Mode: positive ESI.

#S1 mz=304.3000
ions = {58.0656: (15, "C3H8N+"), 90.9766: 4, 91.0542: (43, "C7H7+"), 92.0576: 3, 212.2372: (23, "C14H30N+ (loss of C7H8)"), 213.2406: 3, 304.2999: (100, "precursor")}
Composition C21H38N+; not identified further. (p = 1.00). RT 4.9 min.

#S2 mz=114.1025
ions = {55.0295: 3, 55.0547: (7, "C4H7+ (loss of CH5N3)"), 56.0136: 3, 56.0500: (19, "C3H6N+ (loss of C2H6N2)"), 57.0452: 3, 58.0656: (15, "C3H8N+ (loss of C2H4N2)"), 59.0608: (13, "C2H7N2+ (loss of C3H5N)"), 60.0448: 3, 67.0294: 35, 68.0499: 3, 69.0450: (7, "C3H5N2+ (loss of C2H7N)"), 70.0654: (51, "C4H8N+ (loss of CH4N2)"), 71.0607: (20, "C3H7N2+ (loss of C2H5N)"), 71.0688: 4, 72.0448: 3, 72.0811: (47, "C4H10N+ (loss of CH2N2)"), 73.0399: 13, 73.0763: (30, "C3H9N2+ (loss of C2H3N)"), 74.0477: 3, 74.0603: 3, 74.0967: (82, "C4H12N+ (loss of CN2)"), 79.0545: 3, 80.0496: 3, 82.0653: 4, 83.0606: (5, "C4H7N2+ (loss of CH5N)"), 84.0559: 3, 84.0809: 6, 85.0399: 3, 86.0603: 3, 96.0808: 44, 97.0761: (100, "C5H9N2+ (loss of NH3)"), 98.0601: 6, 98.0713: (7, "C4H8N3+ (loss of CH4)"), 98.0794: 5, 98.0965: 12, 114.1026: (71, "precursor")}
Composition C5H12N3+; not identified further. (p = 1.00). RT 8.0 min.

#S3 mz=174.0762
ions = {67.0545: (21, "C5H7+ (loss of C2H5NO4)"), 68.0498: (20, "C4H6N+ (loss of C3H6O4)"), 71.0495: (10, "C4H7O+ (loss of C3H5NO3)"), 72.0811: (9, "C4H10N+ (loss of C3H2O4)"), 79.0543: (9, "C6H7+ (loss of CH5NO4)"), 80.0497: (100, "C5H6N+ (loss of C2H6O4)"), 81.0337: (17, "C5H5O+ (loss of C2H7NO3)"), 83.0493: (13, "C5H7O+ (loss of C2H5NO3)"), 85.0285: (11, "C4H5O2+ (loss of C3H7NO2)"), 86.0602: (14, "C4H8NO+ (loss of C3H4O3)"), 86.0967: (14, "C5H12N+ (loss of C2O4)"), 97.0649: (10, "C6H9O+ (loss of CH3NO3)"), 99.0443: (12, "C5H7O2+ (loss of C2H5NO2)"), 100.1122: 16, 108.0444: (22, "C6H6NO+ (loss of CH6O3)"), 109.1013: 32, 110.0601: (14, "C6H8NO+ (loss of CH2O2 + H2O)"), 111.0441: (28, "C6H7O2+ (loss of CH5NO2)"), 111.0808: 10, 112.0757: (14, "C6H10NO+ (loss of CH2O3)"), 125.0027: 18, 126.0550: (16, "C6H8NO2+ (loss of CH4O2)"), 126.9554: 12, 128.0708: (24, "C6H10NO2+ (loss of CH2O2)"), 128.1432: 14, 130.0867: (11, "C6H12NO2+ (loss of CO2)"), 134.8600: 9, 134.9615: 13, 138.0549: (39, "C7H8NO2+ (loss of 2 H2O)"), 139.0753: 20, 147.0917: 11, 148.0759: 11, 148.9769: 10, 157.0863: 11, 158.0811: 11, 174.0763: (19, "precursor")}
Composition C7H12NO4+; not identified further. (p = 0.98). RT 9.1 min.

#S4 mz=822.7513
ions = {55.0547: (23, "C4H7+"), 57.0704: (84, "C4H9+"), 58.0737: 6, 67.0546: (47, "C5H7+"), 68.0580: 7, 69.0703: (49, "C5H9+"), 71.0859: (57, "C5H11+"), 79.0544: (7, "C6H7+"), 81.0701: (63, "C6H9+"), 82.0734: 8, 83.0857: (55, "C6H11+"), 85.1013: (36, "C6H13+"), 91.8934: 12, 95.0856: (100, "C7H11+"), 96.0889: 15, 97.1012: (34, "C7H13+"), 109.1013: (46, "C8H13+"), 111.1169: (9, "C8H15+"), 121.1012: (15, "C9H13+"), 123.1168: (34, "C9H15+"), 135.1169: (15, "C10H15+"), 137.1325: (13, "C10H17+"), 151.1484: (7, "C11H19+"), 183.1743: (6, "C12H23O+"), 211.2062: (6, "C14H27O+"), 239.2367: (9, "C16H31O+"), 244.1192: 6, 265.2518: (8, "C18H33O+"), 521.4545: 19, 522.4595: 17, 523.4719: (61, "C33H63O4+"), 524.4744: 21, 549.4882: (24, "C35H65O4+"), 577.5194: (16, "C37H69O4+"), 578.5215: 7, 796.8483: 6}
Ion formula probably C51H100NO6+. RT 7.1 min.

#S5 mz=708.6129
ions = {55.0548: (9, "C4H7+"), 57.0704: (47, "C4H9+"), 67.0546: (39, "C5H7+"), 67.0659: 6, 69.0702: (13, "C5H9+"), 71.0859: (42, "C5H11+"), 74.0967: 100, 79.0545: (6, "C6H7+"), 81.0701: (61, "C6H9+"), 83.0858: (11, "C6H11+"), 85.1012: (22, "C6H13+"), 85.8961: 6, 93.0699: (20, "C7H9+"), 95.0855: (84, "C7H11+"), 96.0892: 9, 97.0648: (6, "C6H9O+"), 109.1012: (32, "C8H13+"), 121.1011: (6, "C9H13+"), 123.1168: (13, "C9H15+"), 127.1116: (8, "C8H15O+"), 135.1168: (10, "C10H15+"), 137.1328: (7, "C10H17+"), 150.8850: 6, 153.9545: 6, 155.1429: (10, "C10H19O+"), 193.7678: 7, 219.9365: 8, 242.8217: 6, 249.2815: 8, 256.2447: 7, 299.1550: 7, 325.2112: 14, 396.4324: 8, 411.3475: (38, "C25H47O4+"), 629.8303: 8, 658.3315: 8}
Composition C43H82NO6+; not identified further. Class: Glycerolipids. (p = 1.00). RT 6.5 min.

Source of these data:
Species: Homo sapiens
MS platform: Q Exactive
Study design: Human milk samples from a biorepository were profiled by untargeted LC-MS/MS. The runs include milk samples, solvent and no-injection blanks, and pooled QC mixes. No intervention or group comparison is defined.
Material: human milk
Keywords: Human milk, Breastmilk
